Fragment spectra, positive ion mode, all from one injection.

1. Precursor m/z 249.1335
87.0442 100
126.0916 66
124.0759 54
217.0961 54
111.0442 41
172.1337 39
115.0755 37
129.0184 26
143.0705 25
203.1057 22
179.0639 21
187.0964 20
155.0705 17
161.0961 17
Ion C11H21O6+, likely [M+H]+ of C11H20O6; structure open. Retention time: 4.8 min.
Assigned peaks: 87.0442: C4H7O2+ | 111.0442: C6H7O2+ | 115.0755: C6H11O2+ | 129.0184: C5H5O4+ | 143.0705: C7H11O3+ | 155.0705: C8H11O3+ | 187.0964: C9H15O4+

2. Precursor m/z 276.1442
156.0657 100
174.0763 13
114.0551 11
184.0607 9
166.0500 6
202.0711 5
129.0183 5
Ion C12H22NO6+, likely [M+H]+ of C12H21NO6; structure open. Retention time: 4.9 min.
Assigned peaks: 114.0551: C5H8NO2+ | 129.0183: C5H5O4+ | 156.0657: C7H10NO3+ | 174.0763: C7H12NO4+ | 202.0711: C8H12NO5+

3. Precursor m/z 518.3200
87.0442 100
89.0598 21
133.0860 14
Ion C22H48NO12+, likely [M+NH4]+ of C22H44O12; structure open. Retention time: 4.9 min.
Ranked candidates for C22H44O12 [M+NH4]+: CC(=O)OCCOCCOCCOCCOCCOCCOCCOCCOCCOCCO (in silico) 21% | COC(=O)CCOCCOCCOCCOCCOCCOCCOCCOCCOCCO 3% | other 76%
Assigned peaks: 87.0442: C4H7O2+ | 89.0598: C4H9O2+ | 133.0860: C6H13O3+

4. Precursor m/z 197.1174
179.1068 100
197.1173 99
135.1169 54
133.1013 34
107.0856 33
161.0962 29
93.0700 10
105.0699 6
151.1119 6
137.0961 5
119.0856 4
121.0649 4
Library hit: Loliolide; C11H16O3; [M+H]+; CC1(C)CC(O)CC2(C)OC(=O)C=C12. Retention time: 4.9 min.
Assigned peaks: 93.0700: C7H9+ | 105.0699: C8H9+ | 107.0856: C8H11+ | 119.0856: C9H11+ | 121.0649: C8H9O+ | 133.1013: C10H13+ | 135.1169: C10H15+ | 137.0961: C9H13O+ | 151.1119: C10H15O+ | 161.0962: C11H13O+ | 179.1068: C11H15O2+ | 197.1173: C11H17O3+ precursor

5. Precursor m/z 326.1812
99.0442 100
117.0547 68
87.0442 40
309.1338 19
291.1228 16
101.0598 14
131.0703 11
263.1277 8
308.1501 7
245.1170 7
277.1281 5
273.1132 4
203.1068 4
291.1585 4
Ion C13H28NO8+, likely [M+NH4]+ of C13H24O8; structure open. Retention time: 4.9 min.
Ranked candidates for C13H24O8 [M+NH4]+: COC(=O)CCOCCOCCOCCOCCC(=O)O 26% | COC(=O)CCOCCOCCOCCOCC(=O)OC 16% | other 58%
Assigned peaks: 87.0442: C4H7O2+ | 99.0442: C5H7O2+ | 101.0598: C5H9O2+ | 117.0547: C5H9O3+ | 131.0703: C6H11O3+ | 277.1281: C12H21O7+

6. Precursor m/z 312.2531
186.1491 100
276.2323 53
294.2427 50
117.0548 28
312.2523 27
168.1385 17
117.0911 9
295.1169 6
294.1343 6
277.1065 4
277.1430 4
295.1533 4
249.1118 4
Level 4: C18H33NO3 | [M+H]+. Retention time: 5.0 min.
Assigned peaks: 117.0548: C5H9O3+ | 117.0911: C6H13O2+ | 168.1385: C10H18NO+ | 186.1491: C10H20NO2+ | 276.2323: C18H30NO+ | 294.2427: C18H32NO2+ | 312.2523: C18H34NO3+ precursor

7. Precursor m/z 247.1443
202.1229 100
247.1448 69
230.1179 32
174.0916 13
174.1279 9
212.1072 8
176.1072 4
Ion formula C14H19N2O2+; adduct and structure open. Retention time: 5.0 min.
Assigned peaks: 174.0916: C11H12NO+ | 174.1279: C12H16N+ | 176.1072: C11H14NO+ | 202.1229: C13H16NO+ | 212.1072: C14H14NO+ | 230.1179: C14H16NO2+ | 247.1448: C14H19N2O2+ precursor

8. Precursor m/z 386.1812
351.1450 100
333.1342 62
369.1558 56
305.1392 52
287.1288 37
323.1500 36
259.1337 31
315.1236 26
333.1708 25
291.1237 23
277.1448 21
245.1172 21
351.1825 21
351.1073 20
Ion C18H28NO8+, likely [M+NH4]+ of C18H24O8; structure open. Retention time: 5.0 min.
Assigned peaks: 245.1172: C15H17O3+ | 259.1337: C16H19O3+ | 277.1448: C16H21O4+ | 287.1288: C17H19O4+ | 291.1237: C16H19O5+ | 305.1392: C17H21O5+ | 315.1236: C18H19O5+ | 323.1500: C17H23O6+ | 333.1342: C18H21O6+ | 351.1450: C18H23O7+ | 369.1558: C18H25O8+

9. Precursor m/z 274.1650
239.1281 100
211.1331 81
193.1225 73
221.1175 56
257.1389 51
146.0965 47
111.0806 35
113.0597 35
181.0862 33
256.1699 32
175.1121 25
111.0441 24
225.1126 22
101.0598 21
Ion formula C13H24NO5+; adduct and structure open. Retention time: 5.1 min.
Assigned peaks: 101.0598: C5H9O2+ | 111.0441: C6H7O2+ | 111.0806: C7H11O+ | 113.0597: C6H9O2+ | 175.1121: C12H15O+ | 181.0862: C10H13O3+ | 193.1225: C12H17O2+ | 211.1331: C12H19O3+ | 221.1175: C13H17O3+ | 225.1126: C12H17O4+ | 239.1281: C13H19O4+ | 257.1389: C13H21O5+

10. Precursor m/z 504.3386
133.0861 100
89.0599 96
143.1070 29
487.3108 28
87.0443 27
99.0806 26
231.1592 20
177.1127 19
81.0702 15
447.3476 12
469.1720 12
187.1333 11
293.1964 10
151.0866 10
Ion C22H50NO11+, likely [M+NH4]+ of C22H46O11; structure open. Likely class: Organooxygen compounds. Retention time: 5.1 min.
Assigned peaks: 81.0702: C6H9+ | 87.0443: C4H7O2+ | 89.0599: C4H9O2+ | 99.0806: C6H11O+ | 133.0861: C6H13O3+ | 143.1070: C8H15O2+ | 177.1127: C8H17O4+ | 187.1333: C10H19O3+ | 231.1592: C12H23O4+ | 487.3108: C22H47O11+

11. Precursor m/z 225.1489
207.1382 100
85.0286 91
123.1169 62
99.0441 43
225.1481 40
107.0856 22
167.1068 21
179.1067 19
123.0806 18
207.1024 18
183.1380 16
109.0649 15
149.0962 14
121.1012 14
Ion formula C13H21O3+; adduct and structure open. Retention time: 5.2 min.
Assigned peaks: 85.0286: C4H5O2+ | 99.0441: C5H7O2+ | 107.0856: C8H11+ | 109.0649: C7H9O+ | 121.1012: C9H13+ | 123.0806: C8H11O+ | 123.1169: C9H15+ | 149.0962: C10H13O+ | 167.1068: C10H15O2+ | 179.1067: C11H15O2+ | 183.1380: C11H19O2+ | 207.1382: C13H19O2+ | 225.1481: C13H21O3+ precursor

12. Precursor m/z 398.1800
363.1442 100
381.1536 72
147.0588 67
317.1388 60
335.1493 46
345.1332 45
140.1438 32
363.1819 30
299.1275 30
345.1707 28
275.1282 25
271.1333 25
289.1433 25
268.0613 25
Ion formula C19H28NO8+; adduct and structure open. Retention time: 5.2 min.
Assigned peaks: 271.1333: C17H19O3+ | 275.1282: C16H19O4+ | 289.1433: C17H21O4+ | 299.1275: C18H19O4+ | 317.1388: C18H21O5+ | 335.1493: C18H23O6+ | 345.1332: C19H21O6+ | 363.1442: C19H23O7+ | 381.1536: C19H25O8+

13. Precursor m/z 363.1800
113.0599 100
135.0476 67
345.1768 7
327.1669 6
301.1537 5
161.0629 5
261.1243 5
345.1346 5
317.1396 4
Not annotated. Retention time: 5.2 min.

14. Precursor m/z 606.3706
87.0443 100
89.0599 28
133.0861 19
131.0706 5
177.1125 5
Ion C26H56NO14+, likely [M+NH4]+ of C26H52O14; structure open. Retention time: 5.3 min.
Ranked candidates for C26H52O14 [M+NH4]+: CC(=O)OCCOCCOCCOCCOCCOCCOCCOCCOCCOCCOCCOCCO (in silico) 23% | other 77%
Assigned peaks: 87.0443: C4H7O2+ | 89.0599: C4H9O2+ | 131.0706: C6H11O3+ | 133.0861: C6H13O3+ | 177.1125: C8H17O4+

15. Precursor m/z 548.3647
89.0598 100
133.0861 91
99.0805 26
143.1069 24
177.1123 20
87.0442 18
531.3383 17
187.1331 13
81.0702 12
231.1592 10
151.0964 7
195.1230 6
Ion C24H54NO12+, likely [M+NH4]+ of C24H50O12; structure open. Retention time: 5.3 min.
Assigned peaks: 81.0702: C6H9+ | 87.0442: C4H7O2+ | 89.0598: C4H9O2+ | 99.0805: C6H11O+ | 133.0861: C6H13O3+ | 143.1069: C8H15O2+ | 151.0964: C6H15O4+ | 177.1123: C8H17O4+ | 187.1331: C10H19O3+ | 195.1230: C8H19O5+ | 231.1592: C12H23O4+ | 531.3383: C24H51O12+

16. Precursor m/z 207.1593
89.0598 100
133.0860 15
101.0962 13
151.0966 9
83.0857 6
Ion formula C10H23O4+; adduct and structure open. Retention time: 5.3 min.
Assigned peaks: 83.0857: C6H11+ | 89.0598: C4H9O2+ | 101.0962: C6H13O+ | 133.0860: C6H13O3+ | 151.0966: C6H15O4+

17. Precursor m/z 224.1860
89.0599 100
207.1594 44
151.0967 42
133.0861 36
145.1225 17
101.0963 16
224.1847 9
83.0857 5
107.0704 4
[M+NH4]+ of C10H22O4: Triethylene glycol monobutyl ether, CCCCOCCOCCOCCO. Retention time: 5.3 min.
Ranked candidates for C10H22O4 [M+NH4]+: Triethylene glycol monobutyl ether, CCCCOCCOCCOCCO 96% | other 4%
Assigned peaks: 83.0857: C6H11+ | 89.0599: C4H9O2+ | 101.0963: C6H13O+ | 107.0704: C4H11O3+ | 145.1225: C8H17O2+ | 151.0967: C6H15O4+ | 207.1594: C10H23O4+ | 224.1847: C10H26NO4+ precursor

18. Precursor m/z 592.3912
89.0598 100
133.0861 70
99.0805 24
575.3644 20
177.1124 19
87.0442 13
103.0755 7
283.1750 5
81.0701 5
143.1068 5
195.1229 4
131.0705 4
Level 3: related to the [M+NH4]+ ion of dodecaethylene glycol, OCCOCCOCCOCCOCCOCCOCCOCCOCCOCCOCCOCCO, with +C2H4 (+28.0313 Da). Formula C26H54O13, [M+NH4]+. The scaffold is a hypothesis. Retention time: 5.3 min.
Assigned peaks: 87.0442: C4H7O2+ | 89.0598: C4H9O2+ | 131.0705: C6H11O3+ | 133.0861: C6H13O3+ | 177.1124: C8H17O4+ | 575.3644: C26H55O13+

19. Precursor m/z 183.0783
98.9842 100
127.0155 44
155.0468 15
[M+H]+ of C6H15O4P: Triethyl phosphate, CCOP(=O)(OCC)OCC. Likely class: Organic phosphoric acids and derivatives. Retention time: 5.4 min.
Ranked candidates for C6H15O4P [M+H]+: Triethyl phosphate, CCOP(=O)(OCC)OCC 98% | other 2%
Assigned peaks: 98.9842: H4O4P+ | 127.0155: C2H8O4P+ | 155.0468: C4H12O4P+

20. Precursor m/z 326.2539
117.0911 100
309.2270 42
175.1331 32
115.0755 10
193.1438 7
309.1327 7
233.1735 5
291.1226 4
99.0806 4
Ion C15H36NO6+, likely [M+NH4]+ of C15H32O6; structure open. Retention time: 5.4 min.
Assigned peaks: 99.0806: C6H11O+ | 115.0755: C6H11O2+ | 117.0911: C6H13O2+ | 175.1331: C9H19O3+ | 193.1438: C9H21O4+ | 309.2270: C15H33O6+

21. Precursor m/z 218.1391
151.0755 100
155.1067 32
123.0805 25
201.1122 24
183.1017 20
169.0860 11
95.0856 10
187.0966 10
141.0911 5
Ion formula C10H20NO4+; adduct and structure open. Retention time: 5.4 min.
Assigned peaks: 95.0856: C7H11+ | 123.0805: C8H11O+ | 141.0911: C8H13O2+ | 151.0755: C9H11O2+ | 155.1067: C9H15O2+ | 169.0860: C9H13O3+ | 183.1017: C10H15O3+ | 187.0966: C9H15O4+ | 201.1122: C10H17O4+

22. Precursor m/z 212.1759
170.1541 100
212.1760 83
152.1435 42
Ion C11H22N3O+, likely [M+H]+ of C11H21N3O; structure open. Retention time: 5.5 min.
Assigned peaks: 152.1435: C10H18N+ | 170.1541: C10H20NO+ | 212.1760: C11H22N3O+ precursor

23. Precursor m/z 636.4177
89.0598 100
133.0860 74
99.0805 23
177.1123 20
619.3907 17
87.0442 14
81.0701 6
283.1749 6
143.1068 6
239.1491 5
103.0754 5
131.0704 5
Ion C28H62NO14+, likely [M+NH4]+ of C28H58O14; structure open. Retention time: 5.5 min.
Assigned peaks: 81.0701: C6H9+ | 87.0442: C4H7O2+ | 89.0598: C4H9O2+ | 99.0805: C6H11O+ | 103.0754: C5H11O2+ | 131.0704: C6H11O3+ | 133.0860: C6H13O3+ | 143.1068: C8H15O2+ | 177.1123: C8H17O4+ | 239.1491: C10H23O6+ | 283.1749: C12H27O7+ | 619.3907: C28H59O14+

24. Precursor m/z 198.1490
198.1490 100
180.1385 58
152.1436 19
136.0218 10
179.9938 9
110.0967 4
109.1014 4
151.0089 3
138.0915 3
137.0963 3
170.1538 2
Ion formula C11H20NO2+; adduct and structure open. Retention time: 5.5 min.
Assigned peaks: 109.1014: C8H13+ | 110.0967: C7H12N+ | 137.0963: C9H13O+ | 138.0915: C8H12NO+ | 152.1436: C10H18N+ | 170.1538: C10H20NO+ | 180.1385: C11H18NO+ | 198.1490: C11H20NO2+ precursor

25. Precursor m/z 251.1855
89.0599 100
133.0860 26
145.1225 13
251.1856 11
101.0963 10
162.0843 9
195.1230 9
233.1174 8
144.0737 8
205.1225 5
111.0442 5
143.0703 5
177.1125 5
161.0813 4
Formula C12H26O5, ion [M+H]+. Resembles Tetraethyleneglycol monobutyl ether (CCCCOCCOCCOCCOCCO) but not peak for peak; possibly an isomer. Retention time: 5.6 min.
Assigned peaks: 89.0599: C4H9O2+ | 101.0963: C6H13O+ | 133.0860: C6H13O3+ | 145.1225: C8H17O2+ | 177.1125: C8H17O4+ | 195.1230: C8H19O5+ | 251.1856: C12H27O5+ precursor

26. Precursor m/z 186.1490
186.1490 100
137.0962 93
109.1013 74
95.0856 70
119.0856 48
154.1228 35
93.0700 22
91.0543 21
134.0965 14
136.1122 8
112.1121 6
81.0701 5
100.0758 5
Ion formula C10H20NO2+; adduct and structure open. Retention time: 5.8 min.
Assigned peaks: 81.0701: C6H9+ | 91.0543: C7H7+ | 93.0700: C7H9+ | 95.0856: C7H11+ | 100.0758: C5H10NO+ | 109.1013: C8H13+ | 112.1121: C7H14N+ | 119.0856: C9H11+ | 134.0965: C9H12N+ | 136.1122: C9H14N+ | 137.0962: C9H13O+ | 154.1228: C9H16NO+ | 186.1490: C10H20NO2+ precursor

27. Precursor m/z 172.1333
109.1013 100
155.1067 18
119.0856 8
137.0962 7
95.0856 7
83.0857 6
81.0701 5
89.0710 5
Ion C9H18NO2+, likely [M+NH4]+ of C9H14O2; structure open. Retention time: 5.8 min.
Assigned peaks: 81.0701: C6H9+ | 83.0857: C6H11+ | 95.0856: C7H11+ | 109.1013: C8H13+ | 119.0856: C9H11+ | 137.0962: C9H13O+ | 155.1067: C9H15O2+

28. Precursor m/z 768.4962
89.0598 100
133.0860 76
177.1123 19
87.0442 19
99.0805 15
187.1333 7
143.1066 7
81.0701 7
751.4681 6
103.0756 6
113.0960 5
Ion C34H74NO17+, likely [M+NH4]+ of C34H70O17; structure open. Likely class: Organooxygen compounds. Retention time: 5.8 min.
Ranked candidates for C34H70O17 [M+NH4]+: CCC(CO)(COCCOCCOCCOCCOCCOCCOCCO)COCCOCCOCCOCCOCCOCCOCCO (in silico) 7% | CCC(COCCOCCOCCOCCO)(COCCOCCOCCOCCOCCO)COCCOCCOCCOCCOCCO (in silico) 4% | other 89%
Assigned peaks: 81.0701: C6H9+ | 87.0442: C4H7O2+ | 89.0598: C4H9O2+ | 99.0805: C6H11O+ | 103.0756: C5H11O2+ | 113.0960: C7H13O+ | 133.0860: C6H13O3+ | 143.1066: C8H15O2+ | 177.1123: C8H17O4+ | 187.1333: C10H19O3+ | 751.4681: C34H71O17+

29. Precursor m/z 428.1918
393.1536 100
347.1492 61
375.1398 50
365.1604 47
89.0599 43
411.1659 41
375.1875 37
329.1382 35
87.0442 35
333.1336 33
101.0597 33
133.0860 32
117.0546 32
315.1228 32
Ion C20H30NO9+, likely [M+NH4]+ of C20H26O9; structure open. Retention time: 5.8 min.
Assigned peaks: 87.0442: C4H7O2+ | 89.0599: C4H9O2+ | 101.0597: C5H9O2+ | 117.0546: C5H9O3+ | 133.0860: C6H13O3+ | 315.1228: C18H19O5+ | 329.1382: C19H21O5+ | 333.1336: C18H21O6+ | 347.1492: C19H23O6+ | 365.1604: C19H25O7+ | 393.1536: C20H25O8+ | 411.1659: C20H27O9+

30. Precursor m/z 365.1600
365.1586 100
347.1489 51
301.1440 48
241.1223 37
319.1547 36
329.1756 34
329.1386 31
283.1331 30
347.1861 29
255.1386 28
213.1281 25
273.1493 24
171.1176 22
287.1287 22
Ion formula C19H25O7+; adduct and structure open. Retention time: 5.8 min.
Assigned peaks: 171.1176: C13H15+ | 213.1281: C15H17O+ | 241.1223: C16H17O2+ | 255.1386: C17H19O2+ | 273.1493: C17H21O3+ | 283.1331: C18H19O3+ | 287.1287: C17H19O4+ | 301.1440: C18H21O4+ | 319.1547: C18H23O5+ | 329.1386: C19H21O5+ | 347.1489: C19H23O6+ | 365.1586: C19H25O7+ precursor

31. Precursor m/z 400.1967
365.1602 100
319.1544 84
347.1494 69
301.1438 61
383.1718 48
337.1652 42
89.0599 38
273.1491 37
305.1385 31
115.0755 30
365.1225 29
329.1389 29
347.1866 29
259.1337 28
Ion C19H30NO8+, likely [M+NH4]+ of C19H26O8; structure open. Retention time: 5.9 min.
Assigned peaks: 89.0599: C4H9O2+ | 115.0755: C6H11O2+ | 259.1337: C16H19O3+ | 273.1491: C17H21O3+ | 301.1438: C18H21O4+ | 305.1385: C17H21O5+ | 319.1544: C18H23O5+ | 329.1389: C19H21O5+ | 337.1652: C18H25O6+ | 347.1494: C19H23O6+ | 365.1602: C19H25O7+ | 383.1718: C19H27O8+

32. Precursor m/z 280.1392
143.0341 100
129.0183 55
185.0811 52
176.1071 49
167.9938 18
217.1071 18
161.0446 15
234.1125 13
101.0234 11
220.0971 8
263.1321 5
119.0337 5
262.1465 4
Ion C11H22NO7+, likely [M+NH4]+ of C11H18O7; structure open. Retention time: 5.9 min.
Ranked candidates for C11H18O7 [M+NH4]+: CCCCOC(=O)CC(O)(CC(=O)OC)C(=O)O (in silico) 7% | CCCCOC(=O)CC(O)(CC(=O)O)C(=O)OC (in silico) 6% | other 87%
Assigned peaks: 101.0234: C4H5O3+ | 119.0337: C4H7O4+ | 129.0183: C5H5O4+ | 143.0341: C6H7O4+ | 161.0446: C6H9O5+ | 185.0811: C9H13O4+ | 217.1071: C10H17O5+

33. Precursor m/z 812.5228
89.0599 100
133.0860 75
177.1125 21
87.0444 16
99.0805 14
Ion C36H78NO18+, likely [M+NH4]+ of C36H74O18; structure open. Retention time: 6.0 min.
Ranked candidates for C36H74O18 [M+NH4]+: CCC(COCCOCCOCCOCCOCCO)(COCCOCCOCCOCCOCCO)COCCOCCOCCOCCOCCO 30% | CCC(COCCOCCOCCOCCO)(COCCOCCOCCOCCO)COCCOCCOCCOCCOCCOCCOCCO (in silico) 5% | CCC(CO)(COCCOCCOCCOCCOCCOCCOCCO)COCCOCCOCCOCCOCCOCCOCCOCCO (in silico) 4% | other 61%
Assigned peaks: 87.0444: C4H7O2+ | 89.0599: C4H9O2+ | 99.0805: C6H11O+ | 133.0860: C6H13O3+ | 177.1125: C8H17O4+

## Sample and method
Source given for the study: environmental samples
Acquired on: Q Exactive
Preparation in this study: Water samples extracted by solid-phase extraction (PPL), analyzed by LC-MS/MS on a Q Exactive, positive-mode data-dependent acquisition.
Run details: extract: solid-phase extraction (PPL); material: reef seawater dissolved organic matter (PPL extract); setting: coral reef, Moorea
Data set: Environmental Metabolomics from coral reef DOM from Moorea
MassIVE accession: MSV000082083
